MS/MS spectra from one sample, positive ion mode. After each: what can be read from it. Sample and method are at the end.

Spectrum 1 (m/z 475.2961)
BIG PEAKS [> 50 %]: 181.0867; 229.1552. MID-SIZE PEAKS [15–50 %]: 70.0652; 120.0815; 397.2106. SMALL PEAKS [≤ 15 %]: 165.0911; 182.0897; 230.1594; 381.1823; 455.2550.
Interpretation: Ion C25H39N4O5+, likely [M+H]+ of C25H38N4O5; structure open. Estimated probability 0.92. Retention time: 223 s.
Possible structures for C25H38N4O5 [M+H]+ (probability): CC(C)CC(NC(=O)C1CCCN1C(=O)C(NC(=O)C(N)Cc1ccccc1)C(C)C)C(=O)O (in silico) 0.05; CCC(C)C(NC(=O)C1CCCN1C(=O)C(NC(=O)C(N)Cc1ccccc1)C(C)C)C(=O)O (in silico) 0.05; none of these 0.90
Fragment ions: 70.0652 = C4H8N+; 165.0911 = C10H13O2+; 181.0867 = C13H11N+•; 229.1552 = C14H19N3+•; 397.2106 = C23H29N2O4+ (loss of C2H10N2O)

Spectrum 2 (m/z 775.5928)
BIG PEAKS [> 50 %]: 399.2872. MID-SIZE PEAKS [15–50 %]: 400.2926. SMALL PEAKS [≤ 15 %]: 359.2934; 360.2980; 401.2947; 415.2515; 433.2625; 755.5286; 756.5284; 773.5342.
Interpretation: Composition C48H80NaO6+; not identified further. Likely class: Steroids and steroid derivatives. Estimated probability 1.00. Retention time: 417 s.
Fragment ions: 359.2934 = C24H39O2+; 399.2872 = C26H39O3+

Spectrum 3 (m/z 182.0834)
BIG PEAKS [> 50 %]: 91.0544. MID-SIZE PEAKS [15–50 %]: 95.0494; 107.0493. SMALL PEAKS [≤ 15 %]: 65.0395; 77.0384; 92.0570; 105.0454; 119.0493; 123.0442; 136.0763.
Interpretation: Composition C9H12NO3+; not identified further. Likely class: Carboxylic acids and derivatives. Estimated probability 1.00. Retention time: 20 s.
Fragment ions: 77.0384 = C6H5+; 91.0544 = C7H7+ (loss of C2H5NO3); 95.0494 = C6H7O+ (loss of C3H5NO2); 107.0493 = C7H7O+ (loss of C2H5NO2); 119.0493 = C8H7O+ (loss of CH5NO2); 123.0442 = C7H7O2+ (loss of C2H5NO)

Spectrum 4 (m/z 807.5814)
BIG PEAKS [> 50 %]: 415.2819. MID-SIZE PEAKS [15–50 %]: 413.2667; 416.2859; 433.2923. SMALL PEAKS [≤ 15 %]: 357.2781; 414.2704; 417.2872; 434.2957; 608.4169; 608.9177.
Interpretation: Composition C48H80NaO8+; not identified further. Likely class: Steroids and steroid derivatives. Estimated probability 1.00. Retention time: 360 s.
Fragment ions: 357.2781 = C24H37O2+; 413.2667 = C26H37O4+; 415.2819 = C26H39O4+; 433.2923 = C26H41O5+

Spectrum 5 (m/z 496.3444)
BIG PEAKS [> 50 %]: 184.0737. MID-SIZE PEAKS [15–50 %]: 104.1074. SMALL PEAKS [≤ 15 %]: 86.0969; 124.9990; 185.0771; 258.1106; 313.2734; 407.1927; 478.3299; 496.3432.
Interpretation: LPC 16:0, C24H50NO7P, [M+H]+; lysophosphatidylcholine by its class-specific fragments. Retention time: 391 s.
Fragment ions: 86.0969 = C5H12N+; 104.1074 = C5H14NO+; 124.9990 = C2H6O4P+; 184.0737 = C12H10NO+

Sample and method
Organism or sample type: Homo sapiens
Mass spectrometer: maXis
Preparation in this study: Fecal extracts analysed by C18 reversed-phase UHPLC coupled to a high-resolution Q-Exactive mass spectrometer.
Sample metadata: clinical group: Crohn's disease; material: feces
Study: IBD Severity Part 2 Human Samples
